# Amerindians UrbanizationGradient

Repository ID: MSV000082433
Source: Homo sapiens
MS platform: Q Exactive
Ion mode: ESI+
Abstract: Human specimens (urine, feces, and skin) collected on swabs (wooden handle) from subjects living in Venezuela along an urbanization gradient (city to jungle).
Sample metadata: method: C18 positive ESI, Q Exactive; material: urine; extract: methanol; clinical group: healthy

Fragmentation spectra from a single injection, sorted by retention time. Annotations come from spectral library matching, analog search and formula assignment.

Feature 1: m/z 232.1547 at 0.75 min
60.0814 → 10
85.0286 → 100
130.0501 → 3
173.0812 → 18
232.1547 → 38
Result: Neutral losses: C3H9N (trimethylamine) to 173.0812. Marker ions: 85.0286 acylcarnitine marker, 60.0814 protonated trimethylamine. C11H22NO4, seen as [M]+: CAR 4:0. Branching and the place of the chain on the backbone are not determined. Belongs to acylcarnitine.

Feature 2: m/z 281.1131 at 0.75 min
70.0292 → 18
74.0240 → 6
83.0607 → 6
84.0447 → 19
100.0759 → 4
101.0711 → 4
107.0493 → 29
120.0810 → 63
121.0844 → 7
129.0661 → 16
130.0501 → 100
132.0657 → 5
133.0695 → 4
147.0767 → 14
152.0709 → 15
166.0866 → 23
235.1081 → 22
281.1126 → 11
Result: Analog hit: FA 9:4 amide of glutamine | [M+H]+ | delta +1.9793 | +O -CH2. So [M+H]+ of C13H16N2O5. The scaffold is a hypothesis.

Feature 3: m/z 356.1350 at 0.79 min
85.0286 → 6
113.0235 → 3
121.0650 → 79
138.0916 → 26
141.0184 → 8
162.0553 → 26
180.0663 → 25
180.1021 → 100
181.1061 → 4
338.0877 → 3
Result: Ion C16H22NO8+, likely [M+H]+ of C16H21NO8; structure open. Likely class: Organooxygen compounds.
Ranked candidates for C16H21NO8 [M+H]+: CC(=O)NCCc1ccc(OC2OC(C(=O)O)C(O)C(O)C2O)cc1 (in silico), p=21% | not listed, p=79%

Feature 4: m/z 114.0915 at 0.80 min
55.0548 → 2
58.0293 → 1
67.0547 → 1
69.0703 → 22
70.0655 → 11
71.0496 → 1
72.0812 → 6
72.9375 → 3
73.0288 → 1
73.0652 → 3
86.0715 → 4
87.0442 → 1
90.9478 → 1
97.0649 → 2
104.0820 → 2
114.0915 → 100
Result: Fragment formulas: 73.0652 C4H9O+, 72.0812 C4H10N+, 70.0655 C4H8N+, 69.0703 C5H9+. Ion formula C6H12NO+; adduct and structure open.

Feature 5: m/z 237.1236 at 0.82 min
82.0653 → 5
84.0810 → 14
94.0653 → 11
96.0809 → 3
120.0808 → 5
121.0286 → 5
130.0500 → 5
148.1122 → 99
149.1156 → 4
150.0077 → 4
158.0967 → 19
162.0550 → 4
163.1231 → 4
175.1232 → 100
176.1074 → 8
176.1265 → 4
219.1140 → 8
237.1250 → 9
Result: Fragment formulas: 175.1232 C11H15N2+, 158.0967 C11H12N+, 148.1122 C10H14N+, 84.0810 C5H10N+. Ion formula C12H17N2O3+; adduct and structure open.
Ranked candidates for C12H18N2O4 [M+H-H2O]+: pyrraline, NC(CCCCn1c(C=O)ccc1CO)C(=O)O, p=25% | not listed, p=75%

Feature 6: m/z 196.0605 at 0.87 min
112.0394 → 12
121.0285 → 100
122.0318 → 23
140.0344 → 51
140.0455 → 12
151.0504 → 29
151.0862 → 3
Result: Fragments: 140.0344 C6H6NO3+, 121.0285 C7H5O2+, 112.0394 C5H6NO2+. Ion C9H10NO4+, likely [M+H]+ of C9H9NO4; structure open.
Ranked candidates for C9H9NO4 [M+H]+: Salicyluric acid, O=C(O)CNC(=O)c1ccccc1O, p=6% | m-Hydroxyhippuric acid, O=C(O)CNC(=O)c1cccc(O)c1, p=4% | 4-Hydroxyhippuric acid, O=C(O)CNC(=O)c1ccc(O)cc1, p=4% | not listed, p=86%

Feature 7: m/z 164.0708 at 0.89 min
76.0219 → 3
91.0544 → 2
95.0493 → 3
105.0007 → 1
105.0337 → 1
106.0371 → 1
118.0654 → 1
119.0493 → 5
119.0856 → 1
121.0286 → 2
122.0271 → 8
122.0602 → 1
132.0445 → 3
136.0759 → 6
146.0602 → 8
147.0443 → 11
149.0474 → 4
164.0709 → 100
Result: Fragment formulas: 147.0443 C9H7O2+, 146.0602 C9H8NO+, 136.0759 C8H10NO+, 119.0493 C8H7O+. Ion formula C9H10NO2+; adduct and structure open.

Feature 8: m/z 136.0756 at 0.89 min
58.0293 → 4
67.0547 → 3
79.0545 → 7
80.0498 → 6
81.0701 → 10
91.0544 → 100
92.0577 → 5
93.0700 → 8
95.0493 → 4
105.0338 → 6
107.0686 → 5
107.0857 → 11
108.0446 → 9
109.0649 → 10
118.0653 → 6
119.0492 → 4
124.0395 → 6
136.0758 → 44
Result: Main product ions: 109.0649 C7H9O+, 108.0446 C6H6NO+, 91.0544 C7H7+, 81.0701 C6H9+. Ion formula C8H10NO+; adduct and structure open.

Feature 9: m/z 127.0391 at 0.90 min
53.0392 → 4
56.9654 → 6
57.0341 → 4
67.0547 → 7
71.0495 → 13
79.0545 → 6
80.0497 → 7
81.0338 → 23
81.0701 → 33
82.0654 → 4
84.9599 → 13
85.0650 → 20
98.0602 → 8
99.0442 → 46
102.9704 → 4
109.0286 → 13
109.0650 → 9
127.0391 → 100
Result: Fragments: 99.0442 C5H7O2+, 81.0338 C5H5O+. Ion formula C6H7O3+; adduct and structure open.

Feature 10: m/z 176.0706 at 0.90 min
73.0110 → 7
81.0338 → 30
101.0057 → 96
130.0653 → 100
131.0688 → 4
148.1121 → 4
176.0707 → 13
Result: Assigned ions: 130.0653 C9H8N+, 81.0338 C5H5O+. Ion C10H10NO2+, likely [M+H]+ of C10H9NO2; structure open. Likely class: Indoles and derivatives.
Ranked candidates for C10H9NO2 [M+H]+: Indole-3-acetic acid, O=C(O)Cc1c[nH]c2ccccc12, p=38% | 1H-indol-3-ylmethyl formate, O=COCc1c[nH]c2ccccc12, p=4% | not listed, p=58%

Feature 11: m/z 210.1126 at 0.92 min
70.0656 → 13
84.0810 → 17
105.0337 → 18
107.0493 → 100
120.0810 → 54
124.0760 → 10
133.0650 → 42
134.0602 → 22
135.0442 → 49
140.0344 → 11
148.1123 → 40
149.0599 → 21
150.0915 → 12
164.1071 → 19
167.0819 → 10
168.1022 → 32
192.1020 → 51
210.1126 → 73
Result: Peaks explained: 192.1020 C11H14NO2+, 148.1123 C10H14N+, 135.0442 C8H7O2+, 133.0650 C9H9O+, 120.0810 C8H10N+, 107.0493 C7H7O+. Ion formula C11H16NO3+; adduct and structure open.

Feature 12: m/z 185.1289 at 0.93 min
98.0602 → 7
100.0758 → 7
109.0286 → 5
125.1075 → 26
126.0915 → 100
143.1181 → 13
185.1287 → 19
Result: Assigned ions: 143.1181 C7H15N2O+, 126.0915 C7H12NO+, 125.1075 C7H13N2+, 100.0758 C5H10NO+. Ion formula C9H17N2O2+; adduct and structure open.

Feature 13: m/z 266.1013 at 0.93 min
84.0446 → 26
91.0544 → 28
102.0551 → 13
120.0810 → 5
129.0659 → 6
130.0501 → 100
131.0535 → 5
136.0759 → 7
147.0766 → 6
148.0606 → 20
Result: Fragment formulas: 130.0501 C5H8NO3+, 91.0544 C7H7+. [M+H]+, C13H15NO5, O=C(O)CCC(NC(=O)Cc1ccccc1)C(=O)O, N-Phenylacetylglutamic acid [level 2]. Compound class: Organic acids and derivatives / Carboxylic acids and derivatives.

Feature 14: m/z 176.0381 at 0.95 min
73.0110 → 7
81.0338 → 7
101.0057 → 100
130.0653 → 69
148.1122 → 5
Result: Peaks explained: 101.0057 C4H5OS+, 81.0338 C5H5O+, 73.0110 C3H5S+. Ion formula C6H10NO3S+; adduct and structure open.

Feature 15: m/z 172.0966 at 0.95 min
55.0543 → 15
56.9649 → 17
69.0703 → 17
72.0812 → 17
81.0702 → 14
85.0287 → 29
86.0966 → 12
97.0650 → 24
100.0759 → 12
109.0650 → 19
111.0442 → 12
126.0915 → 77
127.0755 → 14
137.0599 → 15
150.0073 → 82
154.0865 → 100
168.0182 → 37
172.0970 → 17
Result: Main product ions: 154.0865 C8H12NO2+, 126.0915 C7H12NO+, 85.0287 C4H5O2+. Ion formula C8H14NO3+; adduct and structure open.

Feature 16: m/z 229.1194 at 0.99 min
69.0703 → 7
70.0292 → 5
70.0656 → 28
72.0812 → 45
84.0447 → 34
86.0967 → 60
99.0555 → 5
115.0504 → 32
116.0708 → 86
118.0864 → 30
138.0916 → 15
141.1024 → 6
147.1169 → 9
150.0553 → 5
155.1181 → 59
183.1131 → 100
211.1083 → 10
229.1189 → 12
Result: Main product ions: 183.1131 C9H15N2O2+, 155.1181 C8H15N2O+, 116.0708 C5H10NO2+, 86.0967 C5H12N+, 84.0447 C4H6NO+, 72.0812 C4H10N+. Ion C10H17N2O4+, likely [M+H]+ of C10H16N2O4; structure open. Likely class: Carboxylic acids and derivatives.
Ranked candidates for C10H16N2O4 [M+H]+: Pyroglutamylvaline, CC(C)C(NC(=O)C1CCC(=O)N1)C(=O)O, p=23% | Hydroxyprolyl-Proline, O=C(O)C1CCCN1C(=O)C1CC(O)CN1, p=3% | CC(C)C(N)C(=O)N1C(=O)CCC1C(=O)O, p=3% | not listed, p=71%

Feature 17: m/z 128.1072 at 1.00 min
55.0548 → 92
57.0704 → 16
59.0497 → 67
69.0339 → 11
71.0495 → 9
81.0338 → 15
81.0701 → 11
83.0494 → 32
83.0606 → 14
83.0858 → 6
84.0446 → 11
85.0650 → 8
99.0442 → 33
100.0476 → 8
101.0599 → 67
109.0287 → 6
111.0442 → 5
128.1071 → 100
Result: Peaks explained: 83.0494 C5H7O+, 59.0497 C3H7O+, 55.0548 C4H7+. Ion formula C7H14NO+; adduct and structure open.

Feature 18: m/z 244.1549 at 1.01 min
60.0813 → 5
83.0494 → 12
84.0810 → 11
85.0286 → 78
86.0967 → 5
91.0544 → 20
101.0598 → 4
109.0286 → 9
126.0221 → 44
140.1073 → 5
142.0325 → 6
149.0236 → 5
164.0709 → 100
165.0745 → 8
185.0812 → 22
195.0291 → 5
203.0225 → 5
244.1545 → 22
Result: Fragments: 185.0812 C9H13O4+, 164.0709 C9H10NO2+, 91.0544 C7H7+, 85.0286 C4H5O2+. Fragments are those of a acylcarnitine. Mass fits CAR 5:1, C12H21NO4, as [M+H]+. Double-bond position and branching are not determined.

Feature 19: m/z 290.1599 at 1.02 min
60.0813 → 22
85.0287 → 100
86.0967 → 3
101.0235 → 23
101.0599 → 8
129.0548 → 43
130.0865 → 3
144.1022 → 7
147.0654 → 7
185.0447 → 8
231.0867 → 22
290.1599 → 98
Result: Fragment formulas: 129.0548 C6H9O3+, 101.0235 C4H5O3+, 85.0287 C4H5O2+. Fragments are those of a acylcarnitine. Mass fits CAR 6:1;O2, C13H23NO6, as [M+H]+.

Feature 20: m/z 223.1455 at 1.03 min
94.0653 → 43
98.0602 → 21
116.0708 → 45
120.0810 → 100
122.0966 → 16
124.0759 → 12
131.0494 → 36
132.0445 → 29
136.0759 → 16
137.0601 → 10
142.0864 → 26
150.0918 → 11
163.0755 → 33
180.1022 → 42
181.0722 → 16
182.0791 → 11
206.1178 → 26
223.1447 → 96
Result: Main product ions: 180.1022 C10H14NO2+, 120.0810 C8H10N+, 116.0708 C5H10NO2+, 94.0653 C6H8N+. Ion formula C12H19N2O2+; adduct and structure open.

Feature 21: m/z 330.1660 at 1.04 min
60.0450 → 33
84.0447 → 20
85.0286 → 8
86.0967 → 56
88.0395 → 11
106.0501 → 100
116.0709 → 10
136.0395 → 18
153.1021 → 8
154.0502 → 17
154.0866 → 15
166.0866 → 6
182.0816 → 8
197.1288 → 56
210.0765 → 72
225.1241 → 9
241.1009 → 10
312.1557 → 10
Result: Fragment formulas: 210.0765 C10H12NO4+, 197.1288 C10H17N2O2+, 106.0501 C3H8NO3+, 86.0967 C5H12N+, 84.0447 C4H6NO+, 60.0450 C2H6NO+. Ion formula C14H24N3O6+; adduct and structure open.

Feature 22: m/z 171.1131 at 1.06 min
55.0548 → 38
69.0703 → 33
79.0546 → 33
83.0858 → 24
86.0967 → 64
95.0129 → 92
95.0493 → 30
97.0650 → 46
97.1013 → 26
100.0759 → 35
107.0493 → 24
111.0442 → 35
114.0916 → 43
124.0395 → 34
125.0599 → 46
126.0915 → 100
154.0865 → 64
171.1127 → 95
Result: Fragment formulas: 154.0865 C8H12NO2+, 126.0915 C7H12NO+, 86.0967 C5H12N+. Ion formula probably C8H15N2O2+.

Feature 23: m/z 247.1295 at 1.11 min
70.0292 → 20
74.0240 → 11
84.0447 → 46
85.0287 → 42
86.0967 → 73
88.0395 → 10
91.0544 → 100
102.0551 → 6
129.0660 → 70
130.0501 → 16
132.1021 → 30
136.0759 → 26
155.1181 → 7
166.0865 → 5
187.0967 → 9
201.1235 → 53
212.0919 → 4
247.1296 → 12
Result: Fragments: 201.1235 C9H17N2O3+, 129.0660 C5H9N2O2+, 91.0544 C7H7+, 86.0967 C5H12N+, 85.0287 C4H5O2+, 84.0447 C4H6NO+. Ion C10H19N2O5+, likely [M+H]+ of C10H18N2O5; structure open.
Ranked candidates for C10H18N2O5 [M+H]+: Asp-Ile, CCC(C)C(NC(=O)C(N)CC(=O)O)C(=O)O, p=7% | beta-Asp-Ile, CCC(C)C(NC(=O)CC(N)C(=O)O)C(=O)O, p=3% | beta-Aspartylleucine, CC(C)CC(NC(=O)CC(N)C(=O)O)C(=O)O, p=3% | not listed, p=87%

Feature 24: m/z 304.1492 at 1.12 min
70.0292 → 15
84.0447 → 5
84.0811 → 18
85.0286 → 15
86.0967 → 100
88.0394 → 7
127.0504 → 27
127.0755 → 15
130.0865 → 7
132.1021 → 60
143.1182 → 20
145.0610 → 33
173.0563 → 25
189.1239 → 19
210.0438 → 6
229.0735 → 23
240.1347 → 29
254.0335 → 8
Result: Fragments: 240.1347 C11H18N3O3+, 173.0563 C6H9N2O4+, 145.0610 C5H9N2O3+, 132.1021 C6H14NO2+, 127.0504 C5H7N2O2+, 86.0967 C5H12N+. Ion C12H22N3O6+, likely [M+H]+ of C12H21N3O6; structure open.

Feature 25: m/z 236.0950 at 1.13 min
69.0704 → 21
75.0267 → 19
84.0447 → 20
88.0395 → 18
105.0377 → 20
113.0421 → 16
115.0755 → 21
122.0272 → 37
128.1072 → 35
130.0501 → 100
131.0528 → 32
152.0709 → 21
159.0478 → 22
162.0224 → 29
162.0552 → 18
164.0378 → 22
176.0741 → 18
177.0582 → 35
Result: Fragments: 177.0582 C7H13O3S+, 162.0224 C5H8NO3S+, 159.0478 C7H11O2S+, 130.0501 C5H8NO3+, 128.1072 C7H14NO+, 122.0272 C3H8NO2S+. Ion C9H18NO4S+, likely [M+H]+ of C9H17NO4S; structure open. Likely class: Carboxylic acids and derivatives.
Ranked candidates for C9H17NO4S [M+H]+: 2-acetamido-3-(4-hydroxybutan-2-ylsulfanyl)propanoic acid, CC(=O)NC(CSC(C)CCO)C(=O)O, p=12% | CC(=O)NC(CSCC(C)CO)C(=O)O, p=5% | not listed, p=83%

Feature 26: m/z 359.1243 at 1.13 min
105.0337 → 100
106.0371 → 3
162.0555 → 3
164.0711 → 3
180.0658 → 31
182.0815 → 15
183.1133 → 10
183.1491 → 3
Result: Fragment formulas: 182.0815 C9H12NO3+, 180.0658 C9H10NO3+, 105.0337 C7H5O+. Ion formula C18H19N2O6+; adduct and structure open. Likely class: Benzene and substituted derivatives.
Ranked candidates for C9H9NO3 [2M+H]+: Hippuric acid, O=C(O)CNC(=O)c1ccccc1, p=30% | not listed, p=70%

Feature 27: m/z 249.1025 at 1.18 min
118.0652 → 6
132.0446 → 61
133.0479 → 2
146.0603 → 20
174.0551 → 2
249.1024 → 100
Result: Fragments: 146.0603 C9H8NO+, 132.0446 C8H6NO+, 118.0652 C8H8N+. Ion C16H13N2O+, likely [M+H]+ of C16H12N2O; structure open. Likely class: Indoles and derivatives.
Ranked candidates for C16H12N2O [M+H]+: 2-(1H-indol-3-yl)-1,2-dihydroindol-3-one, O=C1c2ccccc2NC1c1c[nH]c2ccccc12, p=33% | 3-(1H-indol-3-yl)-1,3-dihydroindol-2-one, OC1=Nc2ccccc2C1c1c[nH]c2ccccc12 (in silico), p=4% | 2-(1H-indol-3-ylmethylideneamino)benzaldehyde, O=Cc1ccccc1N=Cc1c[nH]c2ccccc12, p=4% | not listed, p=59%

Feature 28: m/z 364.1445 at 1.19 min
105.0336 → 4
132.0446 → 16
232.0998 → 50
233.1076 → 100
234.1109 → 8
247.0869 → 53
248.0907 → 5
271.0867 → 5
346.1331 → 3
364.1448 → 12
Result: Ion C24H18N3O+, likely [M+H]+ of C24H17N3O; structure open. Likely class: Indoles and derivatives.

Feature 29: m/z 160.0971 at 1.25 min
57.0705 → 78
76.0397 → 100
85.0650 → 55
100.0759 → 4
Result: Main product ions: 85.0650 C5H9O+, 76.0397 C2H6NO2+, 57.0705 C4H9+. Ion C7H14NO3+, likely [M+H]+ of C7H13NO3; structure open. Likely class: Carboxylic acids and derivatives.
Ranked candidates for C7H13NO3 [M+H]+: Gly-C5:0, CCCCC(=O)NCC(=O)O, p=18% | Isovalerylglycine, CC(C)CC(=O)NCC(=O)O, p=8% | not listed, p=74%
